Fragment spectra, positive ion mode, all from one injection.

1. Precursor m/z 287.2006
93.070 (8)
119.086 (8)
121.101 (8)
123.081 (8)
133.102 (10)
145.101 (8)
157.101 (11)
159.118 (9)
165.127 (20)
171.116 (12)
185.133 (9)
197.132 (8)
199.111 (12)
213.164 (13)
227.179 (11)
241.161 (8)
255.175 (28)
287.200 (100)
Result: The ion is C19H27O2+. (p = 1.00). It comes off at 557 s.
Annotated peaks: m/z 93.070 C7H9+; m/z 119.086 C9H11+; m/z 121.101 C9H13+; m/z 123.081 C8H11O+; m/z 133.102 C10H13+; m/z 145.101 C11H13+; m/z 157.101 C12H13+; m/z 159.118 C12H15+; m/z 165.127 C11H17O+; m/z 171.116 C13H15+; m/z 185.133 C14H17+; m/z 199.111 C14H15O+ (C5H12O lost); m/z 213.164 C16H21+ (C3H6O2 lost); m/z 227.179 C17H23+ (C2H4O2 lost); m/z 255.175 C18H23O+ (CH4O lost); m/z 287.200 C19H27O2+ (precursor)

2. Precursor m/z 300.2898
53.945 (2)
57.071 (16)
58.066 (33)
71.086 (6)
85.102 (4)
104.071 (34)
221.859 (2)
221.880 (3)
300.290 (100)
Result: The ion is C18H38NO2+. (p = 1.00). It comes off at 558 s.
Annotated peaks: m/z 57.071 C4H9+; m/z 58.066 C3H8N+; m/z 71.086 C5H11+; m/z 85.102 C6H13+; m/z 104.071 C4H10NO2+; m/z 300.290 C18H38NO2+ (precursor)
Candidates, with the chance of each: laurcetium, CCCCCCCCCCCC[N+](C)(C)CC(=O)OCC as [M]+: 0.06; carboxymethyl-dimethyl-tetradecylazanium, CCCCCCCCCCCCCC[N+](C)(C)CC(=O)O as [M+H]+: 0.04; other: 0.90

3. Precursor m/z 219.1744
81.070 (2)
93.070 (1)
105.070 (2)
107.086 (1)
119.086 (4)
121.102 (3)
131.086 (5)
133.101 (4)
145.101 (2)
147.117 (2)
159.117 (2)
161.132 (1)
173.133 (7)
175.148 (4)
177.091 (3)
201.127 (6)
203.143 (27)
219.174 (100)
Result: The ion is C15H23O+. (p = 1.00). It comes off at 558 s.
Annotated peaks: m/z 81.070 C6H9+; m/z 93.070 C7H9+; m/z 105.070 C8H9+; m/z 107.086 C8H11+; m/z 119.086 C9H11+; m/z 121.102 C9H13+ (C6H10O lost); m/z 131.086 C10H11+ (C5H12O lost); m/z 133.101 C10H13+ (C5H10O lost); m/z 145.101 C11H13+ (C4H10O lost); m/z 147.117 C11H15+ (C4H8O lost); m/z 159.117 C12H15+ (C3H8O lost); m/z 161.132 C12H17+ (C3H6O lost); m/z 173.133 C13H17+ (C2H6O lost); m/z 175.148 C13H19+ (C2H4O lost); m/z 203.143 C14H19O+ (CH4 lost); m/z 219.174 C15H23O+ (precursor)

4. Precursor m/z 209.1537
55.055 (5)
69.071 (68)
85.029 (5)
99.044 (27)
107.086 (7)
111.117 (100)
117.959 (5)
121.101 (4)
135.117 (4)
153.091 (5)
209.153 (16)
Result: The ion is C13H21O2+. (p = 0.99). It comes off at 559 s.
Annotated peaks: m/z 55.055 C4H7+; m/z 69.071 C5H9+; m/z 85.029 C4H5O2+; m/z 99.044 C5H7O2+; m/z 107.086 C8H11+; m/z 111.117 C8H15+ (C5H6O2 lost); m/z 121.101 C9H13+ (C4H8O2 lost); m/z 135.117 C10H15+ (C3H6O2 lost); m/z 153.091 C9H13O2+ (C4H8 lost); m/z 209.153 C13H21O2+ (precursor)

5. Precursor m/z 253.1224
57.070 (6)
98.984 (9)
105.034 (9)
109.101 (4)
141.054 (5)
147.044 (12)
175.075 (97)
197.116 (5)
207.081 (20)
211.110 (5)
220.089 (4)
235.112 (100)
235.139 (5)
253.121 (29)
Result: Likely formula C17H16O2 ([M+H]+, ion C17H17O2+). (p = 0.92). It comes off at 560 s.
Annotated peaks: m/z 57.070 C4H9+; m/z 105.034 C7H5O+; m/z 147.044 C9H7O2+; m/z 175.075 C11H11O2+ (C6H6 lost); m/z 207.081 C15H11O+ (C2H6O lost); m/z 235.112 C17H15O+ (H2O lost); m/z 253.121 C17H17O2+ (precursor)

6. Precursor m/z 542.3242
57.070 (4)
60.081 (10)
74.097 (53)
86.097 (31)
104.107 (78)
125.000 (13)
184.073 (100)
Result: Level 3: LPC 20:5 | C28H48NO7P | [M+H]+. It comes off at 560 s.
Annotated peaks: m/z 57.070 C4H9+; m/z 60.081 C3H10N+; m/z 74.097 C4H12N+; m/z 86.097 C5H12N+; m/z 104.107 C5H14NO+; m/z 125.000 C2H6O4P+; m/z 184.073 C5H15NO4P+

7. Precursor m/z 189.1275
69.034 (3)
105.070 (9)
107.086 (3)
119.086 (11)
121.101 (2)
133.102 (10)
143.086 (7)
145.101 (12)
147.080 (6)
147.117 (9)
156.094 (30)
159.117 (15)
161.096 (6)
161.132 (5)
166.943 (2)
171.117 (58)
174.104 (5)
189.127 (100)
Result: The ion is C13H17O+. (p = 1.00). It comes off at 563 s.
Annotated peaks: m/z 69.034 C4H5O+; m/z 105.070 C8H9+ (C5H8O lost); m/z 107.086 C8H11+ (C5H6O lost); m/z 119.086 C9H11+ (C4H6O lost); m/z 121.101 C9H13+ (C4H4O lost); m/z 133.102 C10H13+ (C3H4O lost); m/z 143.086 C11H11+ (C2H6O lost); m/z 145.101 C11H13+ (C2H4O lost); m/z 147.080 C10H11O+ (C3H6 lost); m/z 147.117 C11H15+ (C2H2O lost); m/z 156.094 C12H12+•; m/z 159.117 C12H15+ (CH2O lost); m/z 161.096 C11H13O+ (C2H4 lost); m/z 161.132 C12H17+ (CO lost); m/z 171.117 C13H15+ (H2O lost); m/z 189.127 C13H17O+ (precursor)

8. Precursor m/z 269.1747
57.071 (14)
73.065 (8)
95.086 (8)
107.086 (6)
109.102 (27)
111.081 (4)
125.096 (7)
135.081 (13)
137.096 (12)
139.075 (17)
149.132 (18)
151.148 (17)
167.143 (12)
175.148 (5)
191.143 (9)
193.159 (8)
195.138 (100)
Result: Likely formula C15H24O4 ([M+H]+, ion C15H25O4+). (p = 0.91). It comes off at 563 s.
Annotated peaks: m/z 57.071 C4H9+; m/z 73.065 C4H9O+; m/z 95.086 C7H11+; m/z 107.086 C8H11+; m/z 109.102 C8H13+; m/z 111.081 C7H11O+; m/z 125.096 C8H13O+; m/z 135.081 C9H11O+; m/z 137.096 C9H13O+; m/z 139.075 C8H11O2+; m/z 149.132 C11H17+; m/z 151.148 C11H19+; m/z 167.143 C11H19O+; m/z 175.148 C13H19+ (C2H6O4 lost); m/z 191.143 C13H19O+ (C2H6O3 lost); m/z 193.159 C13H21O+ (C2H4O3 lost); m/z 195.138 C12H19O2+ (C3H6O2 lost)

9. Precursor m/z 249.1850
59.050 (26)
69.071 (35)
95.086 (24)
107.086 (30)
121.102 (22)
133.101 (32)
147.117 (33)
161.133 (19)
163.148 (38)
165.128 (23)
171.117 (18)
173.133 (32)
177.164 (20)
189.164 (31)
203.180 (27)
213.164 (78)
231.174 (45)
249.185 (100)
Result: The ion is C16H25O2+. (p = 1.00). It comes off at 567 s.
Annotated peaks: m/z 59.050 C3H7O+; m/z 69.071 C5H9+; m/z 95.086 C7H11+; m/z 107.086 C8H11+; m/z 121.102 C9H13+; m/z 133.101 C10H13+; m/z 147.117 C11H15+; m/z 161.133 C12H17+ (C4H8O2 lost); m/z 163.148 C12H19+ (C4H6O2 lost); m/z 165.128 C11H17O+ (C5H8O lost); m/z 171.117 C13H15+ (C3H10O2 lost); m/z 173.133 C13H17+ (C3H8O2 lost); m/z 177.164 C13H21+ (C3H4O2 lost); m/z 189.164 C14H21+ (C2H4O2 lost); m/z 203.180 C15H23+ (CH2O2 lost); m/z 213.164 C16H21+ (2 H2O lost); m/z 231.174 C16H23O+ (H2O lost); m/z 249.185 C16H25O2+ (precursor)

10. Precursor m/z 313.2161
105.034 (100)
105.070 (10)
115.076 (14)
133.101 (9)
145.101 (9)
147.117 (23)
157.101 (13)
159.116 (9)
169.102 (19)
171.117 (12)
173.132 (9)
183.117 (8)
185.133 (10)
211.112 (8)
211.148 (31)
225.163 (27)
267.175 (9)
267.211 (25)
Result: The ion is C21H29O2+. (p = 1.00). It comes off at 570 s.
Annotated peaks: m/z 105.034 C7H5O+; m/z 105.070 C8H9+; m/z 115.076 C6H11O2+; m/z 133.101 C10H13+; m/z 145.101 C11H13+; m/z 147.117 C11H15+; m/z 157.101 C12H13+; m/z 169.102 C13H13+; m/z 171.117 C13H15+; m/z 173.132 C13H17+; m/z 183.117 C14H15+; m/z 185.133 C14H17+; m/z 211.112 C15H15O+; m/z 211.148 C16H19+; m/z 225.163 C17H21+ (C4H8O2 lost); m/z 267.175 C19H23O+ (C2H6O lost); m/z 267.211 C20H27+ (CH2O2 lost)

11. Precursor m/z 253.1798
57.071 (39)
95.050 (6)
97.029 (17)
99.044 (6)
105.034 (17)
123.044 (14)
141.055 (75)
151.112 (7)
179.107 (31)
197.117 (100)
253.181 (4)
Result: Likely formula C15H24O3 ([M+H]+, ion C15H25O3+). (p = 0.95). It comes off at 570 s.
Annotated peaks: m/z 57.071 C4H9+; m/z 95.050 C6H7O+; m/z 97.029 C5H5O2+; m/z 99.044 C5H7O2+; m/z 105.034 C7H5O+; m/z 123.044 C7H7O2+; m/z 141.055 C7H9O3+; m/z 151.112 C10H15O+; m/z 179.107 C11H15O2+ (C4H10O lost); m/z 197.117 C11H17O3+ (C4H8 lost); m/z 253.181 C15H25O3+ (precursor)
Candidates for C15H24O3 [M+H]+, with the chance of each: 5,7-ditert-butyl-8-oxabicyclo[3.2.1]octane-3,6-dione, CC(C)(C)C1C(=O)C2(C(C)(C)C)CC(=O)CC1O2: 0.09; CC(C)(C)CC(=O)C=CC=CC(=O)OC(C)(C)C (in silico): 0.04; other: 0.87

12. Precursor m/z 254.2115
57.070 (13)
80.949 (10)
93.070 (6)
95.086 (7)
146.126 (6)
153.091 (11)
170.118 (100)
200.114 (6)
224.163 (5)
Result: The ion is C15H28NO2+. (p = 1.00). It comes off at 577 s.
Annotated peaks: m/z 57.070 C4H9+; m/z 93.070 C7H9+; m/z 95.086 C7H11+; m/z 153.091 C9H13O2+; m/z 170.118 C9H16NO2+ (C6H12 lost)

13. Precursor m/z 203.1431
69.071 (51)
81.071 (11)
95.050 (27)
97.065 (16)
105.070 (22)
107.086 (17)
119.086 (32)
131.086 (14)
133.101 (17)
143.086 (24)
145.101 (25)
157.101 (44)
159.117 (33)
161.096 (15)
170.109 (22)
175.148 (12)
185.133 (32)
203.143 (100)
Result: The ion is C14H19O+. (p = 1.00). It comes off at 580 s.
Annotated peaks: m/z 69.071 C5H9+; m/z 81.071 C6H9+; m/z 95.050 C6H7O+; m/z 97.065 C6H9O+; m/z 105.070 C8H9+ (C6H10O lost); m/z 107.086 C8H11+ (C6H8O lost); m/z 119.086 C9H11+ (C5H8O lost); m/z 131.086 C10H11+ (C4H8O lost); m/z 133.101 C10H13+ (C4H6O lost); m/z 143.086 C11H11+ (C3H8O lost); m/z 145.101 C11H13+ (C3H6O lost); m/z 157.101 C12H13+ (C2H6O lost); m/z 159.117 C12H15+ (C2H4O lost); m/z 161.096 C11H13O+ (C3H6 lost); m/z 170.109 C13H14+•; m/z 175.148 C13H19+ (CO lost); m/z 185.133 C14H17+ (H2O lost); m/z 203.143 C14H19O+ (precursor)

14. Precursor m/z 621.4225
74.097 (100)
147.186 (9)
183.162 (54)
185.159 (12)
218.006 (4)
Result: Unassigned. It comes off at 582 s.

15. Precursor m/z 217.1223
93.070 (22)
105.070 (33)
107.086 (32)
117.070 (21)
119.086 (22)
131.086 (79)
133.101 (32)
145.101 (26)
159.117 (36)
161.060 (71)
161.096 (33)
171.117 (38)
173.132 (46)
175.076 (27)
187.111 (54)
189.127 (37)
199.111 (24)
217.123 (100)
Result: The ion is C14H17O2+. (p = 1.00). It comes off at 583 s.
Annotated peaks: m/z 93.070 C7H9+; m/z 105.070 C8H9+; m/z 107.086 C8H11+; m/z 117.070 C9H9+; m/z 119.086 C9H11+ (C5H6O2 lost); m/z 131.086 C10H11+ (C4H6O2 lost); m/z 133.101 C10H13+ (C4H4O2 lost); m/z 145.101 C11H13+ (C3H4O2 lost); m/z 159.117 C12H15+ (C2H2O2 lost); m/z 161.060 C10H9O2+ (C4H8 lost); m/z 161.096 C11H13O+ (C3H4O lost); m/z 171.117 C13H15+ (CH2O2 lost); m/z 173.132 C13H17+ (CO2 lost); m/z 175.076 C11H11O2+ (C3H6 lost); m/z 187.111 C13H15O+ (CH2O lost); m/z 217.123 C14H17O2+ (precursor)

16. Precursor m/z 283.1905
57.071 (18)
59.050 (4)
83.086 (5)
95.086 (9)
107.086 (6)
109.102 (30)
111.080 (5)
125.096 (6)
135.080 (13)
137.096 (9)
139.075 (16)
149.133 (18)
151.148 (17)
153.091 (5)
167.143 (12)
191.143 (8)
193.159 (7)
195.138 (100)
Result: Likely formula C16H26O4 ([M+H]+, ion C16H27O4+). (p = 0.95). It comes off at 583 s.
Annotated peaks: m/z 57.071 C4H9+; m/z 59.050 C3H7O+; m/z 83.086 C6H11+; m/z 95.086 C7H11+; m/z 107.086 C8H11+; m/z 109.102 C8H13+; m/z 111.080 C7H11O+; m/z 125.096 C8H13O+; m/z 135.080 C9H11O+; m/z 137.096 C9H13O+; m/z 139.075 C8H11O2+; m/z 149.133 C11H17+; m/z 151.148 C11H19+; m/z 153.091 C9H13O2+; m/z 167.143 C11H19O+; m/z 191.143 C13H19O+ (C3H8O3 lost); m/z 193.159 C13H21O+ (C3H6O3 lost); m/z 195.138 C12H19O2+ (C4H8O2 lost)

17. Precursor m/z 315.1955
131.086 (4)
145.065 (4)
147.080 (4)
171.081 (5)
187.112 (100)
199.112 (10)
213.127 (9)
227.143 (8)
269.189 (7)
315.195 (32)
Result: 1,4a-dimethyl-9-oxo-7-propan-2-yl-3,4,10,10a-tetrahydro-2H-phenanthrene-1-carboxylic acid, C20H26O3, [M+H]+, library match (level 2). SMILES CC(C)c1ccc2c(c1)C(=O)CC1C(C)(C(=O)O)CCCC21C. It comes off at 587 s.
Annotated peaks: m/z 131.086 C10H11+; m/z 145.065 C10H9O+; m/z 147.080 C10H11O+; m/z 171.081 C12H11O+; m/z 187.112 C13H15O+; m/z 199.112 C14H15O+; m/z 213.127 C15H17O+; m/z 227.143 C16H19O+ (C4H8O2 lost); m/z 315.195 C20H27O3+ (precursor)

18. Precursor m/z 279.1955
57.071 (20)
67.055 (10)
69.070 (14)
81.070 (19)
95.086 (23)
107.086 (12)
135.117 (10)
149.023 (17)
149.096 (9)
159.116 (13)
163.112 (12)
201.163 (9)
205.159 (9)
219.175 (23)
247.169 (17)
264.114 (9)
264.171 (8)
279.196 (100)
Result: The ion is C17H27O3+. (p = 0.99). It comes off at 589 s.
Annotated peaks: m/z 57.071 C4H9+; m/z 67.055 C5H7+; m/z 69.070 C5H9+; m/z 81.070 C6H9+; m/z 95.086 C7H11+; m/z 107.086 C8H11+; m/z 135.117 C10H15+; m/z 149.096 C10H13O+; m/z 163.112 C11H15O+; m/z 205.159 C14H21O+ (C3H6O2 lost); m/z 219.175 C15H23O+ (C2H4O2 lost); m/z 279.196 C17H27O3+ (precursor)

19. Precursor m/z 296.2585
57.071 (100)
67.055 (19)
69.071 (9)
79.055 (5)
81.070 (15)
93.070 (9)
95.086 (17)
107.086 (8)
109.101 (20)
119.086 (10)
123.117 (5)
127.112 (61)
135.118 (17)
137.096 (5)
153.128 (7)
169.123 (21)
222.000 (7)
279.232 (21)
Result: The ion is C18H34NO2+. (p = 0.99). It comes off at 592 s.
Annotated peaks: m/z 57.071 C4H9+; m/z 67.055 C5H7+; m/z 69.071 C5H9+; m/z 79.055 C6H7+; m/z 81.070 C6H9+; m/z 93.070 C7H9+; m/z 95.086 C7H11+; m/z 107.086 C8H11+; m/z 109.101 C8H13+; m/z 119.086 C9H11+; m/z 123.117 C9H15+; m/z 127.112 C8H15O+; m/z 135.118 C10H15+; m/z 137.096 C9H13O+; m/z 153.128 C10H17O+; m/z 169.123 C10H17O2+; m/z 279.232 C18H31O2+ (NH3 lost)

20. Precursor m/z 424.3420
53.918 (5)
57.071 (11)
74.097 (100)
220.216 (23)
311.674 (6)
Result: The ion is C25H46NO4+. (p = 0.97). It comes off at 597 s.
Annotated peaks: m/z 57.071 C4H9+; m/z 74.097 C4H12N+

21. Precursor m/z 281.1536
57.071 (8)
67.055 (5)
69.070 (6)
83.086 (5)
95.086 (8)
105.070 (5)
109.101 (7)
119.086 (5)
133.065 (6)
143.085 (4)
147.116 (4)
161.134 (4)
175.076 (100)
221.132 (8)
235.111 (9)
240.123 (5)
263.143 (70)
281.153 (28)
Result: The ion is C19H21O2+. (p = 0.99). It comes off at 597 s.
Annotated peaks: m/z 57.071 C4H9+; m/z 67.055 C5H7+; m/z 69.070 C5H9+; m/z 83.086 C6H11+; m/z 95.086 C7H11+; m/z 105.070 C8H9+; m/z 109.101 C8H13+; m/z 119.086 C9H11+; m/z 133.065 C9H9O+; m/z 143.085 C11H11+; m/z 175.076 C11H11O2+; m/z 221.132 C17H17+ (C2H4O2 lost); m/z 263.143 C19H19O+ (H2O lost); m/z 281.153 C19H21O2+ (precursor)

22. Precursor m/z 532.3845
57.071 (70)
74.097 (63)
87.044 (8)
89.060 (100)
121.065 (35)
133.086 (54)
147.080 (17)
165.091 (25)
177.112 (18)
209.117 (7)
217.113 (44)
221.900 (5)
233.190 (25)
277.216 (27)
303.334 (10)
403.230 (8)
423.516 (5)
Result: The ion is C28H54NO8+. Class: Benzene and substituted derivatives. (p = 1.00). It comes off at 601 s.
Annotated peaks: m/z 57.071 C4H9+; m/z 87.044 C4H7O2+; m/z 121.065 C8H9O+; m/z 147.080 C10H11O+; m/z 165.091 C10H13O2+; m/z 209.117 C12H17O3+; m/z 233.190 C16H25O+; m/z 277.216 C18H29O2+

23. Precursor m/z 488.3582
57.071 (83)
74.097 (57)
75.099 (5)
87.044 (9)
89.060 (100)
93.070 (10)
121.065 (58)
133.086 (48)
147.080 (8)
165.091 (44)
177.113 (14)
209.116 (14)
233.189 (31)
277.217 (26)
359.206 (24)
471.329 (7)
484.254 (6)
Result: The ion is C26H50NO7+. (p = 1.00). It comes off at 602 s.
Annotated peaks: m/z 57.071 C4H9+; m/z 87.044 C4H7O2+; m/z 93.070 C7H9+; m/z 121.065 C8H9O+; m/z 147.080 C10H11O+; m/z 165.091 C10H13O2+

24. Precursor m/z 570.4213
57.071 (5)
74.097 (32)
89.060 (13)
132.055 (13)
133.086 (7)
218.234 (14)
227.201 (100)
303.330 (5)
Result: The ion is C28H60NO10+. (p = 0.99). It comes off at 612 s.
Annotated peaks: m/z 57.071 C4H9+; m/z 89.060 C4H9O2+; m/z 133.086 C6H13O3+; m/z 227.201 C14H27O2+

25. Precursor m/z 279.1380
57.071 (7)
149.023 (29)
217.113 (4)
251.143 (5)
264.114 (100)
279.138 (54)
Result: The ion is C19H19O2+. (p = 1.00). It comes off at 617 s.
Annotated peaks: m/z 57.071 C4H9+; m/z 264.114 C18H16O2+•; m/z 279.138 C19H19O2+ (precursor)

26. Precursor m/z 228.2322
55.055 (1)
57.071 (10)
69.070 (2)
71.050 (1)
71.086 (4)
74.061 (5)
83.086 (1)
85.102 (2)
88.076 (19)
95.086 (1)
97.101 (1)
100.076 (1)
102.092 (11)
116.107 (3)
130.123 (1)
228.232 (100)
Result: Tetradecanamide, CCCCCCCCCCCCCC(N)=O or a close isomer (C14H29NO, [M+H]+). Class: Fatty Acyls. (p = 0.93). It comes off at 618 s.
Annotated peaks: m/z 55.055 C4H7+; m/z 57.071 C4H9+; m/z 69.070 C5H9+; m/z 71.050 C4H7O+; m/z 71.086 C5H11+; m/z 74.061 C3H8NO+; m/z 83.086 C6H11+; m/z 85.102 C6H13+; m/z 88.076 C4H10NO+; m/z 95.086 C7H11+; m/z 97.101 C7H13+; m/z 100.076 C5H10NO+; m/z 102.092 C5H12NO+; m/z 116.107 C6H14NO+; m/z 130.123 C7H16NO+ (C7H14 lost); m/z 228.232 C14H30NO+ (precursor)
Candidates for C14H29NO [M+H]+, with the chance of each: Tetradecanamide, CCCCCCCCCCCCCC(N)=O: 0.93; other: 0.07

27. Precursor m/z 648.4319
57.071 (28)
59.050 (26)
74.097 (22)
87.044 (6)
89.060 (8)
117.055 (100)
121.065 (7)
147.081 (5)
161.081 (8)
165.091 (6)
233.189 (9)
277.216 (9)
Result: The ion is C33H62NO11+. (p = 1.00). It comes off at 619 s.
Annotated peaks: m/z 57.071 C4H9+; m/z 59.050 C3H7O+; m/z 87.044 C4H7O2+; m/z 89.060 C4H9O2+; m/z 117.055 C5H9O3+; m/z 121.065 C8H9O+; m/z 147.081 C10H11O+; m/z 161.081 C7H13O4+; m/z 165.091 C10H13O2+; m/z 277.216 C18H29O2+

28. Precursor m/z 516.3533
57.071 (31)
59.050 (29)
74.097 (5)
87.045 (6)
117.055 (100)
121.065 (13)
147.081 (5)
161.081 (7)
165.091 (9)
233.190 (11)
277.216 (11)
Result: Likely formula C27H46O8 ([M+NH4]+, ion C27H50NO8+). (p = 0.96). It comes off at 623 s.
Annotated peaks: m/z 57.071 C4H9+; m/z 59.050 C3H7O+; m/z 87.045 C4H7O2+; m/z 117.055 C5H9O3+; m/z 121.065 C8H9O+; m/z 147.081 C10H11O+; m/z 161.081 C7H13O4+; m/z 165.091 C10H13O2+; m/z 233.190 C16H25O+
Candidates for C27H46O8 [M+NH4]+, with the chance of each: COC(=O)COCCOCCOCCOCCOCCOc1ccc(C(C)(C)CC(C)(C)C)cc1 (in silico): 0.23; other: 0.77

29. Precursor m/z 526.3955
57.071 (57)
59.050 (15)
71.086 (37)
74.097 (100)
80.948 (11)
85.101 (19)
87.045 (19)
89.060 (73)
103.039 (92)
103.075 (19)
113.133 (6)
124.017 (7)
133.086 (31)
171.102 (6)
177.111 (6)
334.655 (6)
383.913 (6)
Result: The ion is C26H56NO9+. Class: Carboxylic acids and derivatives. (p = 0.96). It comes off at 627 s.
Annotated peaks: m/z 57.071 C4H9+; m/z 59.050 C3H7O+; m/z 71.086 C5H11+; m/z 85.101 C6H13+; m/z 87.045 C4H7O2+; m/z 89.060 C4H9O2+; m/z 103.039 C4H7O3+; m/z 103.075 C5H11O2+; m/z 113.133 C8H17+; m/z 133.086 C6H13O3+; m/z 171.102 C9H15O3+

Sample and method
Source given for the study: environmental samples
Mass spectrometer: Q Exactive
Method: LC-MS/MS positive mode, Q Exactive
Setting: CTD cast seawater
Material: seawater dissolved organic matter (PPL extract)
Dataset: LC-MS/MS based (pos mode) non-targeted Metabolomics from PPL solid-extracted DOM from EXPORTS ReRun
Tags: dom, EXPORTS, Marine Metabolomics
